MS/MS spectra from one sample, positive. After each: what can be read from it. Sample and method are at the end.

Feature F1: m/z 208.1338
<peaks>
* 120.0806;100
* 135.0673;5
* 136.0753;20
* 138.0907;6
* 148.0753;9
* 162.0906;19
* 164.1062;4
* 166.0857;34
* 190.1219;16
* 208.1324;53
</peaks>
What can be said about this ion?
Ion formula C12H18NO2+; adduct and structure open. Elutes at 24.0 min.
Annotated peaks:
208.1324 = precursor
190.1219 = C12H16NO+ loss of H2O
166.0857 = C9H12NO2+ loss of C3H6
162.0906 = C10H12NO+ loss of C2H6O
148.0753 = C9H10NO+ loss of C3H8O
138.0907 = C8H12NO+ loss of C4H6O
136.0753 = C8H10NO+ loss of C4H8O
120.0806 = C8H10N+ loss of C4H8O2

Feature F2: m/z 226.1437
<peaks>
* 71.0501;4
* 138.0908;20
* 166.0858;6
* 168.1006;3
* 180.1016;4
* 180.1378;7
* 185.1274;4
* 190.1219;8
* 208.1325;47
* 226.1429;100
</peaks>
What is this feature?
C12H20NO3+; most likely C12H19NO3 as [M+H]+. No structure assigned. Elutes at 24.0 min.
Annotated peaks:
226.1429 = precursor
208.1325 = C12H18NO2+ loss of H2O
190.1219 = C12H16NO+ loss of 2 H2O
180.1378 = C11H18NO+ loss of CH2O2
180.1016 = C10H14NO2+ loss of C2H6O
168.1006 = C9H14NO2+ loss of C3H6O
166.0858 = C9H12NO2+ loss of C3H8O
138.0908 = C8H12NO+ loss of C4H8O2

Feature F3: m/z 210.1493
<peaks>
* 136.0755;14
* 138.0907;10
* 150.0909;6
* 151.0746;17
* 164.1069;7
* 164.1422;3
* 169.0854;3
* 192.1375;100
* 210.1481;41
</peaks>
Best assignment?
C12H20NO2+; most likely C12H19NO2 as [M+H]+. No structure assigned. Elutes at 24.0 min.
Annotated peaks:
210.1481 = precursor
192.1375 = C12H18NO+ loss of H2O
164.1069 = C10H14NO+ loss of C2H6O
151.0746 = C9H11O2+ loss of C3H9N
150.0909 = C9H12NO+ loss of C3H8O
138.0907 = C8H12NO+ loss of C4H8O
136.0755 = C8H10NO+ loss of C4H10O

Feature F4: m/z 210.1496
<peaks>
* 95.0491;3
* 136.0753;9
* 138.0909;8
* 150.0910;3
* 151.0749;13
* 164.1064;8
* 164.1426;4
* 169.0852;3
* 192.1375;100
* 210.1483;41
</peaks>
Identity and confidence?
C12H20NO2+; most likely C12H19NO2 as [M+H]+. No structure assigned. Elutes at 24.0 min.
Annotated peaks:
210.1483 = precursor
192.1375 = C12H18NO+ loss of H2O
164.1426 = C11H18N+ loss of CH2O2
164.1064 = C10H14NO+ loss of C2H6O
151.0749 = C9H11O2+ loss of C3H9N
138.0909 = C8H12NO+ loss of C4H8O
136.0753 = C8H10NO+ loss of C4H10O

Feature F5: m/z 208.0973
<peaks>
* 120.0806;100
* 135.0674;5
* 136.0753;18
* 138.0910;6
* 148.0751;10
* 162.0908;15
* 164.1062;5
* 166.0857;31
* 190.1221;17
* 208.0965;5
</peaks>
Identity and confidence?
[M+H]+ of C11H13NO3. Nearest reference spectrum N-acetylphenylalanine, CC(=O)NC(Cc1ccccc1)C(=O)O; the fit is partial, so an isomer is as likely. Compound class: Organic acids and derivatives / Carboxylic acids and derivatives. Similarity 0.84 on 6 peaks. Elutes at 24.0 min.
Annotated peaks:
208.0965 = precursor
166.0857 = C9H12NO2+ loss of C2H2O
162.0908 = C10H12NO+ loss of CH2O2
120.0806 = C8H10N+ loss of C3H4O3

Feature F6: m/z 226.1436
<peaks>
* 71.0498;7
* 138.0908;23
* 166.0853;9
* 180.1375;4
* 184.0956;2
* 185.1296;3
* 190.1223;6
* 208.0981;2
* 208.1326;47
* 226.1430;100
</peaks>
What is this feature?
C12H20NO3+; most likely C12H19NO3 as [M+H]+. No structure assigned. Elutes at 24.1 min.
Annotated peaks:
226.1430 = precursor
208.1326 = C12H18NO2+ loss of H2O
190.1223 = C12H16NO+ loss of 2 H2O
184.0956 = C9H14NO3+ loss of C3H6
180.1375 = C11H18NO+ loss of CH2O2
166.0853 = C9H12NO2+ loss of C3H8O
138.0908 = C8H12NO+ loss of C4H8O2
71.0498 = C4H7O+

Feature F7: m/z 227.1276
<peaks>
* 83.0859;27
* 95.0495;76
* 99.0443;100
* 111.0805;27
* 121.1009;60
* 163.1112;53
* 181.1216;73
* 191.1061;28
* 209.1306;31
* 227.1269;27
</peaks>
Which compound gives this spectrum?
C12H19O4+; most likely C12H18O4 as [M+H]+. No structure assigned. Elutes at 24.0 min.
Annotated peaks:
227.1269 = precursor
191.1061 = C12H15O2+ loss of 2 H2O
181.1216 = C11H17O2+ loss of CH2O2
163.1112 = C11H15O+ loss of CH2O2 + H2O
121.1009 = C9H13+
111.0805 = C7H11O+
99.0443 = C5H7O2+
95.0495 = C6H7O+
83.0859 = C6H11+

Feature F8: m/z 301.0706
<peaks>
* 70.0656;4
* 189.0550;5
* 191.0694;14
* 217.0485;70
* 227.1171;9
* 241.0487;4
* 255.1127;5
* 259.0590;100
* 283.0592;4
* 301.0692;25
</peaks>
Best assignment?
Ion formula C16H13O6+; adduct and structure open. Elutes at 24.0 min.
Annotated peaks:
301.0692 = precursor
283.0592 = C16H11O5+ loss of H2O
259.0590 = C14H11O5+ loss of C2H2O
217.0485 = C12H9O4+ loss of C4H4O2
189.0550 = C11H9O3+

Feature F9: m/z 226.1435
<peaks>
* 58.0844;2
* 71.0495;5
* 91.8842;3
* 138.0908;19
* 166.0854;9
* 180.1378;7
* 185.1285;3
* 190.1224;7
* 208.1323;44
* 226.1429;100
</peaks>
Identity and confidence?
C12H20NO3+; most likely C12H19NO3 as [M+H]+. No structure assigned. Elutes at 24.0 min.
Annotated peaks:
226.1429 = precursor
208.1323 = C12H18NO2+ loss of H2O
190.1224 = C12H16NO+ loss of 2 H2O
180.1378 = C11H18NO+ loss of CH2O2
166.0854 = C9H12NO2+ loss of C3H8O
138.0908 = C8H12NO+ loss of C4H8O2
71.0495 = C4H7O+

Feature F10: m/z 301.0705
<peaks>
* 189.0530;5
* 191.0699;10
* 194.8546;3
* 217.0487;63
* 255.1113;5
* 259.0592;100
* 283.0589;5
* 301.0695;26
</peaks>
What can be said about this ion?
Ion formula C16H13O6+; adduct and structure open. Elutes at 24.1 min.
Annotated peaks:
301.0695 = precursor
283.0589 = C16H11O5+ loss of H2O
259.0592 = C14H11O5+ loss of C2H2O
217.0487 = C12H9O4+ loss of C4H4O2
189.0530 = C11H9O3+

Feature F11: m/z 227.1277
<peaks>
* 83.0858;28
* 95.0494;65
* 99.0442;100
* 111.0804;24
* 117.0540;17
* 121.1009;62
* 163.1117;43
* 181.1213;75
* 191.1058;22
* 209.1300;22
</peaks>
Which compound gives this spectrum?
C12H19O4+; most likely C12H18O4 as [M+H]+. No structure assigned. Elutes at 24.1 min.
Annotated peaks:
191.1058 = C12H15O2+ loss of 2 H2O
181.1213 = C11H17O2+ loss of CH2O2
163.1117 = C11H15O+ loss of CH2O2 + H2O
121.1009 = C9H13+
117.0540 = C5H9O3+
111.0804 = C7H11O+
99.0442 = C5H7O2+
95.0494 = C6H7O+
83.0858 = C6H11+

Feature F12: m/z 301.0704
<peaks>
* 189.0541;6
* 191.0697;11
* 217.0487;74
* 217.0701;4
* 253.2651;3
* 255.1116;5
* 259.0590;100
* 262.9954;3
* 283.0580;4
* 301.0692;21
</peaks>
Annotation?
Ion formula C16H13O6+; adduct and structure open. Elutes at 24.0 min.
Annotated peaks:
301.0692 = precursor
283.0580 = C16H11O5+ loss of H2O
259.0590 = C14H11O5+ loss of C2H2O
217.0487 = C12H9O4+ loss of C4H4O2
189.0541 = C11H9O3+

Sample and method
Sample origin: Streptomyces coelicolor
Acquired on: Diones UltiMate 3000
Preparation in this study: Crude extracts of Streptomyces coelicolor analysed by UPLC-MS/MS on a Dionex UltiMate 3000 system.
Dataset: Streptomyces data August 2019
